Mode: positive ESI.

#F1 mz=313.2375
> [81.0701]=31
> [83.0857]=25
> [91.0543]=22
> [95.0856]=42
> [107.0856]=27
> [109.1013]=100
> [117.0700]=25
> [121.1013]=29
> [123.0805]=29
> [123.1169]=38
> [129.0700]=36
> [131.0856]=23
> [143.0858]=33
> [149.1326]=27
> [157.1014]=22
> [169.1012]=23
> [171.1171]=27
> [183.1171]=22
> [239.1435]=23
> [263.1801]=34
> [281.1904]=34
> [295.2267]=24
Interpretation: C18H33O4+; most likely C18H32O4 as [M+H]+. No structure assigned. It comes off at 9.5 min.
Assigned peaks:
  m/z 295.2267 C18H31O3+ (loss of H2O)
  m/z 171.1171 C13H15+ (loss of C5H18O4)
  m/z 169.1012 C13H13+ (loss of C5H20O4)
  m/z 157.1014 C12H13+ (loss of C6H20O4)
  m/z 149.1326 C11H17+ (loss of C7H16O4)
  m/z 143.0858 C11H11+ (loss of C7H22O4)
  m/z 129.0700 C10H9+ (loss of C8H24O4)
  m/z 123.1169 C9H15+ (loss of C9H18O4)
  m/z 117.0700 C9H9+ (loss of C9H24O4)
  m/z 109.1013 C8H13+
  m/z 107.0856 C8H11+
  m/z 95.0856 C7H11+
  m/z 91.0543 C7H7+
  m/z 83.0857 C6H11+
  m/z 81.0701 C6H9+

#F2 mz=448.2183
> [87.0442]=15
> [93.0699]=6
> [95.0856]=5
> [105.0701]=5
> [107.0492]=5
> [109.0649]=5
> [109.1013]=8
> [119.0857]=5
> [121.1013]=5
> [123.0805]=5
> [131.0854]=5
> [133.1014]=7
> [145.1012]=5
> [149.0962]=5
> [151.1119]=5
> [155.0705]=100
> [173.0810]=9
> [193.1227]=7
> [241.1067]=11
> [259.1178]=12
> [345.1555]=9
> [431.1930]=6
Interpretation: C20H34NO10+; most likely C20H30O10 as [M+NH4]+. No structure assigned. It comes off at 9.6 min.
Candidates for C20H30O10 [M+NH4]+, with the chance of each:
  CC1CC(=O)OC(C)CC(=O)OC(C)CC(=O)OC(C)CC(=O)OC(C)CC(=O)O1 (47%)
  other (53%)
Assigned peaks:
  m/z 345.1555 C16H25O8+ (loss of C4H9NO2)
  m/z 259.1178 C12H19O6+ (loss of C8H15NO4)
  m/z 241.1067 C12H17O5+
  m/z 193.1227 C12H17O2+
  m/z 173.0810 C8H13O4+
  m/z 155.0705 C8H11O3+
  m/z 151.1119 C10H15O+
  m/z 149.0962 C10H13O+
  m/z 145.1012 C11H13+
  m/z 119.0857 C9H11+
  m/z 109.1013 C8H13+
  m/z 109.0649 C7H9O+
  m/z 107.0492 C7H7O+
  m/z 105.0701 C8H9+
  m/z 95.0856 C7H11+
  m/z 93.0699 C7H9+
  m/z 87.0442 C4H7O2+

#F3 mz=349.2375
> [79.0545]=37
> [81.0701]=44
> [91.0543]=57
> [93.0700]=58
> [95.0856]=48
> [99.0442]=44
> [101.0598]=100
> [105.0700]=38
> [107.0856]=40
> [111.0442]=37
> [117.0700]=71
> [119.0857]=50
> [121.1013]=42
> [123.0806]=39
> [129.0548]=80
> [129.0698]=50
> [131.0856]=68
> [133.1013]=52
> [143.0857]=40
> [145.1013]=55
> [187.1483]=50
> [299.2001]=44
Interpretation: Ion formula C21H33O4+; adduct and structure open. It comes off at 9.6 min.
Assigned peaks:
  m/z 299.2001 C20H27O2+ (loss of CH6O2)
  m/z 187.1483 C14H19+ (loss of C7H14O4)
  m/z 145.1013 C11H13+
  m/z 143.0857 C11H11+
  m/z 129.0698 C10H9+
  m/z 129.0548 C6H9O3+
  m/z 119.0857 C9H11+
  m/z 117.0700 C9H9+
  m/z 111.0442 C6H7O2+
  m/z 107.0856 C8H11+
  m/z 105.0700 C8H9+
  m/z 101.0598 C5H9O2+
  m/z 99.0442 C5H7O2+
  m/z 95.0856 C7H11+
  m/z 93.0700 C7H9+
  m/z 91.0543 C7H7+
  m/z 81.0701 C6H9+
  m/z 79.0545 C6H7+

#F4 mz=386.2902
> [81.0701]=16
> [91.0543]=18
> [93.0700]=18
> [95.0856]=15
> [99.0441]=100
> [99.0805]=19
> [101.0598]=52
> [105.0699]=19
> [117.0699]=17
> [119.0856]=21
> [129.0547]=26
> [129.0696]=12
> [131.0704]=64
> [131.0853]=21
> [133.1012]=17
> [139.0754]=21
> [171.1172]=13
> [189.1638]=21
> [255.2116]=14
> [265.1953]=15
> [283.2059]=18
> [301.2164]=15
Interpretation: C21H40NO5+; most likely C21H36O5 as [M+NH4]+. No structure assigned. It comes off at 9.6 min.
Assigned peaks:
  m/z 301.2164 C20H29O2+ (loss of CH11NO3)
  m/z 283.2059 C20H27O+ (loss of CH13NO4)
  m/z 255.2116 C19H27+ (loss of C2H13NO5)
  m/z 189.1638 C14H21+ (loss of C7H19NO5)
  m/z 171.1172 C13H15+
  m/z 139.0754 C8H11O2+
  m/z 131.0704 C6H11O3+
  m/z 129.0696 C10H9+
  m/z 129.0547 C6H9O3+
  m/z 119.0856 C9H11+
  m/z 117.0699 C9H9+
  m/z 105.0699 C8H9+
  m/z 101.0598 C5H9O2+
  m/z 99.0805 C6H11O+
  m/z 99.0441 C5H7O2+
  m/z 95.0856 C7H11+
  m/z 93.0700 C7H9+
  m/z 91.0543 C7H7+
  m/z 81.0701 C6H9+

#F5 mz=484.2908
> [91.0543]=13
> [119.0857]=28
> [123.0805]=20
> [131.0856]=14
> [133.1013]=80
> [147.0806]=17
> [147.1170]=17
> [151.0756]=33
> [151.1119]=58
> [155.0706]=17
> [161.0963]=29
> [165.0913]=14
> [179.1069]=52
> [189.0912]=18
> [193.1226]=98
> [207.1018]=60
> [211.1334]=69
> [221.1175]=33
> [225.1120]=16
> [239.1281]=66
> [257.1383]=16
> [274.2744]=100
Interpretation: Ion formula C25H42NO8+; adduct and structure open. It comes off at 9.6 min.
Assigned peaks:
  m/z 274.2744 C16H36NO2+
  m/z 257.1383 C13H21O5+
  m/z 239.1281 C13H19O4+
  m/z 225.1120 C12H17O4+
  m/z 221.1175 C13H17O3+
  m/z 211.1334 C12H19O3+
  m/z 207.1018 C12H15O3+
  m/z 193.1226 C12H17O2+
  m/z 189.0912 C12H13O2+
  m/z 179.1069 C11H15O2+
  m/z 165.0913 C10H13O2+
  m/z 161.0963 C11H13O+
  m/z 155.0706 C8H11O3+
  m/z 151.1119 C10H15O+
  m/z 151.0756 C9H11O2+
  m/z 147.1170 C11H15+
  m/z 147.0806 C10H11O+
  m/z 119.0857 C9H11+
  m/z 91.0543 C7H7+

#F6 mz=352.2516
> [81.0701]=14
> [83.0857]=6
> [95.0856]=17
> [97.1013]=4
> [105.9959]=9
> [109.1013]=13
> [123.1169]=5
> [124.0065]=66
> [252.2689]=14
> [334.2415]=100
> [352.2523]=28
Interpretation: C17H38NO4S+; most likely C17H37NO4S as [M+H]+. No structure assigned. Likely class: Organic sulfonic acids and derivatives. It comes off at 9.6 min.
Candidates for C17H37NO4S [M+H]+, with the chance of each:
  Capnine, CC(C)CCCCCCCCCCCC(O)C(N)CS(=O)(=O)O (30%)
  CCCCCCCCCCCCCCC(O)C(N)CS(=O)(=O)O (in silico) (8%)
  other (62%)
Assigned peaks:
  m/z 352.2523 C17H38NO4S+ (precursor)
  m/z 334.2415 C17H36NO3S+ (loss of H2O)
  m/z 252.2689 C17H34N+ (loss of H4O4S)
  m/z 124.0065 C2H6NO3S+
  m/z 123.1169 C9H15+
  m/z 109.1013 C8H13+
  m/z 105.9959 C2H4NO2S+
  m/z 97.1013 C7H13+
  m/z 95.0856 C7H11+
  m/z 83.0857 C6H11+
  m/z 81.0701 C6H9+

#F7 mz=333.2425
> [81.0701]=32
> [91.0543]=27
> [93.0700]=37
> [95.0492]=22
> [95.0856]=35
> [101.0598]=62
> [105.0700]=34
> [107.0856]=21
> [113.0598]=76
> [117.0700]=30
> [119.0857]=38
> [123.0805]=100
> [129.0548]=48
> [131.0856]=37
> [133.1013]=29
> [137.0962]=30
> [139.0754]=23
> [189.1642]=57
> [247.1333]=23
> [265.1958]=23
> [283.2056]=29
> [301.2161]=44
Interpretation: Ion formula C21H33O3+; adduct and structure open. It comes off at 9.6 min.
Assigned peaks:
  m/z 301.2161 C20H29O2+ (loss of CH4O)
  m/z 283.2056 C20H27O+ (loss of CH6O2)
  m/z 265.1958 C20H25+ (loss of CH8O3)
  m/z 247.1333 C15H19O3+ (loss of C6H14)
  m/z 189.1642 C14H21+ (loss of C7H12O3)
  m/z 139.0754 C8H11O2+ (loss of C13H22O)
  m/z 137.0962 C9H13O+ (loss of C12H20O2)
  m/z 129.0548 C6H9O3+
  m/z 119.0857 C9H11+
  m/z 117.0700 C9H9+
  m/z 113.0598 C6H9O2+
  m/z 107.0856 C8H11+
  m/z 105.0700 C8H9+
  m/z 101.0598 C5H9O2+
  m/z 95.0856 C7H11+
  m/z 95.0492 C6H7O+
  m/z 93.0700 C7H9+
  m/z 91.0543 C7H7+
  m/z 81.0701 C6H9+

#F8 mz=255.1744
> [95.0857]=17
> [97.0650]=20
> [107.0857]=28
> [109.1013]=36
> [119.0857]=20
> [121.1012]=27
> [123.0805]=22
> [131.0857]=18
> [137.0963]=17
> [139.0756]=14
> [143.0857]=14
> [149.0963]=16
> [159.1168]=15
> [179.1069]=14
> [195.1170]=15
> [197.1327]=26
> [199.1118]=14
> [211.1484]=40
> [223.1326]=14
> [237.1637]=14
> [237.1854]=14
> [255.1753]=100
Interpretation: Ion formula C18H23O+; adduct and structure open. It comes off at 9.6 min.
Assigned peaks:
  m/z 255.1753 C18H23O+ (precursor)
  m/z 237.1637 C18H21+ (loss of H2O)
  m/z 211.1484 C16H19+ (loss of C2H4O)
  m/z 199.1118 C14H15O+ (loss of C4H8)
  m/z 197.1327 C15H17+ (loss of C3H6O)
  m/z 195.1170 C15H15+ (loss of C3H8O)
  m/z 159.1168 C12H15+ (loss of C6H8O)
  m/z 149.0963 C10H13O+ (loss of C8H10)
  m/z 143.0857 C11H11+ (loss of C7H12O)
  m/z 137.0963 C9H13O+ (loss of C9H10)
  m/z 119.0857 C9H11+ (loss of C9H12O)
  m/z 109.1013 C8H13+ (loss of C10H10O)
  m/z 107.0857 C8H11+ (loss of C10H12O)
  m/z 97.0650 C6H9O+ (loss of C12H14)
  m/z 95.0857 C7H11+ (loss of C11H12O)

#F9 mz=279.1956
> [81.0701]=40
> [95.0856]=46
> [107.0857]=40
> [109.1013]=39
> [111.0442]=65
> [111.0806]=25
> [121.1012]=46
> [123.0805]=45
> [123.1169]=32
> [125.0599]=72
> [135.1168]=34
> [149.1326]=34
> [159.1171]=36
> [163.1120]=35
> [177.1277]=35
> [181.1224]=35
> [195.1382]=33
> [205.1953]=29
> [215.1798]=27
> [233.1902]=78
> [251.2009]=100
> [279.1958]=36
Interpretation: Ion formula C17H27O3+; adduct and structure open. It comes off at 9.6 min.
Assigned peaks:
  m/z 279.1958 C17H27O3+ (precursor)
  m/z 251.2009 C16H27O2+ (loss of CO)
  m/z 233.1902 C16H25O+ (loss of CH2O2)
  m/z 215.1798 C16H23+ (loss of CH2O2 + H2O)
  m/z 205.1953 C15H25+ (loss of C2H2O3)
  m/z 195.1382 C12H19O2+ (loss of C5H8O)
  m/z 181.1224 C11H17O2+ (loss of C6H10O)
  m/z 177.1277 C12H17O+ (loss of C5H10O2)
  m/z 163.1120 C11H15O+ (loss of C6H12O2)
  m/z 159.1171 C12H15+ (loss of C5H12O3)
  m/z 149.1326 C11H17+ (loss of C6H10O3)
  m/z 135.1168 C10H15+ (loss of C7H12O3)
  m/z 125.0599 C7H9O2+ (loss of C10H18O)
  m/z 123.1169 C9H15+ (loss of C8H12O3)
  m/z 111.0806 C7H11O+ (loss of C10H16O2)
  m/z 111.0442 C6H7O2+ (loss of C11H20O)
  m/z 109.1013 C8H13+ (loss of C9H14O3)
  m/z 107.0857 C8H11+ (loss of C9H16O3)
  m/z 95.0856 C7H11+ (loss of C10H16O3)
  m/z 81.0701 C6H9+ (loss of C11H18O3)

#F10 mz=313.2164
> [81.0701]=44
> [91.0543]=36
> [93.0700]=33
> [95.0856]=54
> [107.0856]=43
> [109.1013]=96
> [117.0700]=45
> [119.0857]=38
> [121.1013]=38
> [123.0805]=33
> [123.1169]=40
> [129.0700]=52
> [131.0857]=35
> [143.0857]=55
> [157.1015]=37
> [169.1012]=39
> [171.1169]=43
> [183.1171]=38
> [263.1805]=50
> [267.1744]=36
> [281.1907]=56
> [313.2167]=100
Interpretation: Ion formula C21H29O2+; adduct and structure open. It comes off at 9.6 min.
Assigned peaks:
  m/z 313.2167 C21H29O2+ (precursor)
  m/z 281.1907 C20H25O+ (loss of CH4O)
  m/z 267.1744 C19H23O+ (loss of C2H6O)
  m/z 263.1805 C20H23+ (loss of CH6O2)
  m/z 183.1171 C14H15+ (loss of C7H14O2)
  m/z 171.1169 C13H15+ (loss of C8H14O2)
  m/z 169.1012 C13H13+ (loss of C8H16O2)
  m/z 157.1015 C12H13+ (loss of C9H16O2)
  m/z 143.0857 C11H11+ (loss of C10H18O2)
  m/z 129.0700 C10H9+ (loss of C11H20O2)
  m/z 123.1169 C9H15+ (loss of C12H14O2)
  m/z 119.0857 C9H11+ (loss of C12H18O2)
  m/z 117.0700 C9H9+ (loss of C12H20O2)
  m/z 109.1013 C8H13+
  m/z 107.0856 C8H11+
  m/z 95.0856 C7H11+
  m/z 93.0700 C7H9+
  m/z 91.0543 C7H7+
  m/z 81.0701 C6H9+

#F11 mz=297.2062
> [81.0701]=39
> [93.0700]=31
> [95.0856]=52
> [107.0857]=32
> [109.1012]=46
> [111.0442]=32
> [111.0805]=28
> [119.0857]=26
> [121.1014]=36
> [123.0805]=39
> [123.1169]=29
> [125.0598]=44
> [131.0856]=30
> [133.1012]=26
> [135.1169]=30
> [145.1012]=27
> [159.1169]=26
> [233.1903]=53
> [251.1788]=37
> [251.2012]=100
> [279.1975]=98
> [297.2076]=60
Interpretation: Ion formula C17H29O4+; adduct and structure open. It comes off at 9.6 min.
Assigned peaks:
  m/z 297.2076 C17H29O4+ (precursor)
  m/z 251.2012 C16H27O2+ (loss of CH2O2)
  m/z 233.1903 C16H25O+ (loss of CH2O2 + H2O)
  m/z 159.1169 C12H15+ (loss of C5H14O4)
  m/z 145.1012 C11H13+ (loss of C6H16O4)
  m/z 135.1169 C10H15+ (loss of C7H14O4)
  m/z 125.0598 C7H9O2+ (loss of C10H20O2)
  m/z 123.1169 C9H15+ (loss of C8H14O4)
  m/z 119.0857 C9H11+ (loss of C8H18O4)
  m/z 111.0805 C7H11O+ (loss of C10H18O3)
  m/z 111.0442 C6H7O2+ (loss of C11H22O2)
  m/z 109.1012 C8H13+ (loss of C9H16O4)
  m/z 107.0857 C8H11+ (loss of C9H18O4)
  m/z 95.0856 C7H11+
  m/z 93.0700 C7H9+
  m/z 81.0701 C6H9+

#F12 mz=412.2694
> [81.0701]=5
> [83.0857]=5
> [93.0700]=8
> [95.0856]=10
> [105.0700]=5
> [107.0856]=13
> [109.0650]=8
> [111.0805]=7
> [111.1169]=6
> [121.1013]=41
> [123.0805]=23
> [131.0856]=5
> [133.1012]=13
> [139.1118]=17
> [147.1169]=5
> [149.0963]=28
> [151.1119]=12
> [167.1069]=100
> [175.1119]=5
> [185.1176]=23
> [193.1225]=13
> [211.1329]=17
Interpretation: Ion formula C22H38NO6+; adduct and structure open. It comes off at 9.6 min.
Assigned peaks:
  m/z 211.1329 C12H19O3+
  m/z 193.1225 C12H17O2+
  m/z 185.1176 C10H17O3+
  m/z 175.1119 C12H15O+
  m/z 167.1069 C10H15O2+
  m/z 151.1119 C10H15O+
  m/z 149.0963 C10H13O+
  m/z 147.1169 C11H15+
  m/z 139.1118 C9H15O+
  m/z 111.1169 C8H15+
  m/z 111.0805 C7H11O+
  m/z 109.0650 C7H9O+
  m/z 107.0856 C8H11+
  m/z 105.0700 C8H9+
  m/z 95.0856 C7H11+
  m/z 93.0700 C7H9+
  m/z 83.0857 C6H11+
  m/z 81.0701 C6H9+

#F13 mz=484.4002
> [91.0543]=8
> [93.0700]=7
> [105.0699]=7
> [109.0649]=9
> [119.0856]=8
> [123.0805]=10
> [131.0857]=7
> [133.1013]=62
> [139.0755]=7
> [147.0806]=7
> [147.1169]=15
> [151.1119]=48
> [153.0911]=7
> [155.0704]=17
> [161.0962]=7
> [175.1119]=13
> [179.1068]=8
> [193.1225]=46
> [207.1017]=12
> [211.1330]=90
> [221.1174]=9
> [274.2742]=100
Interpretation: Ion formula probably C28H54NO5+. It comes off at 9.6 min.
Assigned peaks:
  m/z 274.2742 C16H36NO2+
  m/z 221.1174 C13H17O3+
  m/z 211.1330 C12H19O3+
  m/z 207.1017 C12H15O3+
  m/z 193.1225 C12H17O2+
  m/z 179.1068 C11H15O2+
  m/z 175.1119 C12H15O+
  m/z 161.0962 C11H13O+
  m/z 155.0704 C8H11O3+
  m/z 153.0911 C9H13O2+
  m/z 151.1119 C10H15O+
  m/z 147.1169 C11H15+
  m/z 147.0806 C10H11O+
  m/z 139.0755 C8H11O2+
  m/z 119.0856 C9H11+
  m/z 109.0649 C7H9O+
  m/z 105.0699 C8H9+
  m/z 93.0700 C7H9+
  m/z 91.0543 C7H7+

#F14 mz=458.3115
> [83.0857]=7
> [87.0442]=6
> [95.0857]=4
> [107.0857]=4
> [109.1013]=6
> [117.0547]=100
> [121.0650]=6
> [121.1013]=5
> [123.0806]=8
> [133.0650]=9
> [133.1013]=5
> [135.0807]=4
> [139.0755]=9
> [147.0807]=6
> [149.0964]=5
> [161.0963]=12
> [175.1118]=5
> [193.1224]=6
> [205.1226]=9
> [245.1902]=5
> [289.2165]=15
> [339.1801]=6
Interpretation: C24H44NO7+; most likely C24H40O7 as [M+NH4]+. No structure assigned. It comes off at 9.6 min.
Assigned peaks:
  m/z 245.1902 C17H25O+
  m/z 205.1226 C13H17O2+
  m/z 193.1224 C12H17O2+
  m/z 175.1118 C12H15O+
  m/z 161.0963 C11H13O+
  m/z 149.0964 C10H13O+
  m/z 147.0807 C10H11O+
  m/z 139.0755 C8H11O2+
  m/z 135.0807 C9H11O+
  m/z 133.0650 C9H9O+
  m/z 121.0650 C8H9O+
  m/z 117.0547 C5H9O3+
  m/z 109.1013 C8H13+
  m/z 107.0857 C8H11+
  m/z 95.0857 C7H11+
  m/z 87.0442 C4H7O2+
  m/z 83.0857 C6H11+

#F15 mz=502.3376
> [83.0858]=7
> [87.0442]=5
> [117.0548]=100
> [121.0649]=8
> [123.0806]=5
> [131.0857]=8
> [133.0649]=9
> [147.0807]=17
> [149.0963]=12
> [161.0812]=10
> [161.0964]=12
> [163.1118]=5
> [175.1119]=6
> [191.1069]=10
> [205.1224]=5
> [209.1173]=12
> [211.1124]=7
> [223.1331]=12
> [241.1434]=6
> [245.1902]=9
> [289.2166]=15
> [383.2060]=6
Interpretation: C26H48NO8+; most likely C26H44O8 as [M+NH4]+. No structure assigned. It comes off at 9.6 min.
Assigned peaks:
  m/z 245.1902 C17H25O+
  m/z 241.1434 C13H21O4+
  m/z 223.1331 C13H19O3+
  m/z 211.1124 C15H15O+
  m/z 209.1173 C12H17O3+
  m/z 205.1224 C13H17O2+
  m/z 191.1069 C12H15O2+
  m/z 175.1119 C12H15O+
  m/z 163.1118 C11H15O+
  m/z 161.0964 C11H13O+
  m/z 161.0812 C7H13O4+
  m/z 149.0963 C10H13O+
  m/z 147.0807 C10H11O+
  m/z 133.0649 C9H9O+
  m/z 121.0649 C8H9O+
  m/z 117.0548 C5H9O3+
  m/z 87.0442 C4H7O2+
  m/z 83.0858 C6H11+

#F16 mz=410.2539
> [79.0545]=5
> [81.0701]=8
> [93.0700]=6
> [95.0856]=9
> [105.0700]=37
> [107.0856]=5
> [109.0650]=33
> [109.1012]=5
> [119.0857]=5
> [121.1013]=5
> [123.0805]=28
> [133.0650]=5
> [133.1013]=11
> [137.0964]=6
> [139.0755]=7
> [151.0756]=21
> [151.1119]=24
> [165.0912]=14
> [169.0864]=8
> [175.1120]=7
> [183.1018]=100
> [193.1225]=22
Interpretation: C22H36NO6+; most likely C22H32O6 as [M+NH4]+. No structure assigned. It comes off at 9.6 min.
Assigned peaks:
  m/z 193.1225 C12H17O2+
  m/z 183.1018 C10H15O3+
  m/z 175.1120 C12H15O+
  m/z 169.0864 C9H13O3+
  m/z 165.0912 C10H13O2+
  m/z 151.1119 C10H15O+
  m/z 151.0756 C9H11O2+
  m/z 139.0755 C8H11O2+
  m/z 137.0964 C9H13O+
  m/z 133.0650 C9H9O+
  m/z 119.0857 C9H11+
  m/z 109.1012 C8H13+
  m/z 109.0650 C7H9O+
  m/z 107.0856 C8H11+
  m/z 105.0700 C8H9+
  m/z 95.0856 C7H11+
  m/z 93.0700 C7H9+
  m/z 81.0701 C6H9+
  m/z 79.0545 C6H7+

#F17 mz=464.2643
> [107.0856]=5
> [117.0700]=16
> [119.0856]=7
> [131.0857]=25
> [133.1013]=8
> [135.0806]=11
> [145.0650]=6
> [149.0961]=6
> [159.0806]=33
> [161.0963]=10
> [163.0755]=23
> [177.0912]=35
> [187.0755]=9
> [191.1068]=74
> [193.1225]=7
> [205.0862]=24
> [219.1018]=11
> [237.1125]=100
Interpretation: C25H38NO7+; most likely C25H34O7 as [M+NH4]+. No structure assigned. It comes off at 9.7 min.
Assigned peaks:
  m/z 237.1125 C13H17O4+
  m/z 219.1018 C13H15O3+
  m/z 205.0862 C12H13O3+
  m/z 193.1225 C12H17O2+
  m/z 191.1068 C12H15O2+
  m/z 187.0755 C12H11O2+
  m/z 177.0912 C11H13O2+
  m/z 163.0755 C10H11O2+
  m/z 161.0963 C11H13O+
  m/z 159.0806 C11H11O+
  m/z 149.0961 C10H13O+
  m/z 145.0650 C10H9O+
  m/z 135.0806 C9H11O+
  m/z 119.0856 C9H11+
  m/z 117.0700 C9H9+
  m/z 107.0856 C8H11+

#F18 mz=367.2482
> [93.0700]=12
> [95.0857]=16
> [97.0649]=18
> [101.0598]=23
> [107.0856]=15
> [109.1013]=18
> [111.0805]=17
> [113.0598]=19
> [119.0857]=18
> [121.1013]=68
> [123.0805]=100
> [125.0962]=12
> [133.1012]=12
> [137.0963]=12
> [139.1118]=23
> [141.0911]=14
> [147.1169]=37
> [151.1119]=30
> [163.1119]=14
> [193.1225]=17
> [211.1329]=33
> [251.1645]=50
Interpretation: Ion formula C21H35O5+; adduct and structure open. It comes off at 9.7 min.
Assigned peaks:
  m/z 251.1645 C15H23O3+ (loss of C6H12O2)
  m/z 211.1329 C12H19O3+ (loss of C9H16O2)
  m/z 193.1225 C12H17O2+ (loss of C9H18O3)
  m/z 163.1119 C11H15O+
  m/z 151.1119 C10H15O+
  m/z 147.1169 C11H15+
  m/z 141.0911 C8H13O2+
  m/z 139.1118 C9H15O+
  m/z 137.0963 C9H13O+
  m/z 125.0962 C8H13O+
  m/z 119.0857 C9H11+
  m/z 113.0598 C6H9O2+
  m/z 111.0805 C7H11O+
  m/z 109.1013 C8H13+
  m/z 107.0856 C8H11+
  m/z 101.0598 C5H9O2+
  m/z 97.0649 C6H9O+
  m/z 95.0857 C7H11+
  m/z 93.0700 C7H9+

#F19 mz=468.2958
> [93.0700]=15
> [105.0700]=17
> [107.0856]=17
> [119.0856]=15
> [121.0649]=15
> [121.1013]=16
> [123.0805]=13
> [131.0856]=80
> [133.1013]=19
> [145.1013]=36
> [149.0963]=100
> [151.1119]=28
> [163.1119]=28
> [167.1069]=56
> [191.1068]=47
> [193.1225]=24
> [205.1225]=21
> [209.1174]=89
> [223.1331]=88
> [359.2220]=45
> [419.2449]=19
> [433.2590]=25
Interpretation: C25H42NO7+; most likely C25H38O7 as [M+NH4]+. No structure assigned. It comes off at 9.7 min.
Assigned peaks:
  m/z 433.2590 C25H37O6+ (loss of H2O + NH3)
  m/z 359.2220 C22H31O4+ (loss of C3H11NO3)
  m/z 223.1331 C13H19O3+
  m/z 209.1174 C12H17O3+
  m/z 205.1225 C13H17O2+
  m/z 193.1225 C12H17O2+
  m/z 191.1068 C12H15O2+
  m/z 167.1069 C10H15O2+
  m/z 163.1119 C11H15O+
  m/z 151.1119 C10H15O+
  m/z 149.0963 C10H13O+
  m/z 145.1013 C11H13+
  m/z 121.0649 C8H9O+
  m/z 119.0856 C9H11+
  m/z 107.0856 C8H11+
  m/z 105.0700 C8H9+
  m/z 93.0700 C7H9+

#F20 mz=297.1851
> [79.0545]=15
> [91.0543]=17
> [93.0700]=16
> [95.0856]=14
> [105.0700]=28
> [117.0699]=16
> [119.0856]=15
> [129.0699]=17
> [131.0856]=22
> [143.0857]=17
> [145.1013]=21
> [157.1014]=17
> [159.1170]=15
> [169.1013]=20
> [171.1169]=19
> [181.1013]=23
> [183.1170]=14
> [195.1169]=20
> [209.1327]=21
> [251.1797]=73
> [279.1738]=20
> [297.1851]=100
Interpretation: Ion formula C20H25O2+; adduct and structure open. It comes off at 9.7 min.
Assigned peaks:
  m/z 297.1851 C20H25O2+ (precursor)
  m/z 279.1738 C20H23O+ (loss of H2O)
  m/z 251.1797 C19H23+ (loss of CH2O2)
  m/z 209.1327 C16H17+ (loss of C4H8O2)
  m/z 195.1169 C15H15+ (loss of C5H10O2)
  m/z 183.1170 C14H15+ (loss of C6H10O2)
  m/z 181.1013 C14H13+ (loss of C6H12O2)
  m/z 171.1169 C13H15+ (loss of C7H10O2)
  m/z 169.1013 C13H13+ (loss of C7H12O2)
  m/z 159.1170 C12H15+ (loss of C8H10O2)
  m/z 157.1014 C12H13+ (loss of C8H12O2)
  m/z 145.1013 C11H13+ (loss of C9H12O2)
  m/z 143.0857 C11H11+ (loss of C9H14O2)
  m/z 129.0699 C10H9+ (loss of C10H16O2)
  m/z 119.0856 C9H11+ (loss of C11H14O2)
  m/z 117.0699 C9H9+ (loss of C11H16O2)
  m/z 105.0700 C8H9+ (loss of C12H16O2)
  m/z 95.0856 C7H11+
  m/z 93.0700 C7H9+
  m/z 91.0543 C7H7+
  m/z 79.0545 C6H7+

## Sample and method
Organism: Pseudo-nitzschia cuspidata
MS platform: Q Exactive
Treatment: jasmonic acid
Method: Q Exactive
Project: 220420 PcuspJA EnvMetabOrbi
Repository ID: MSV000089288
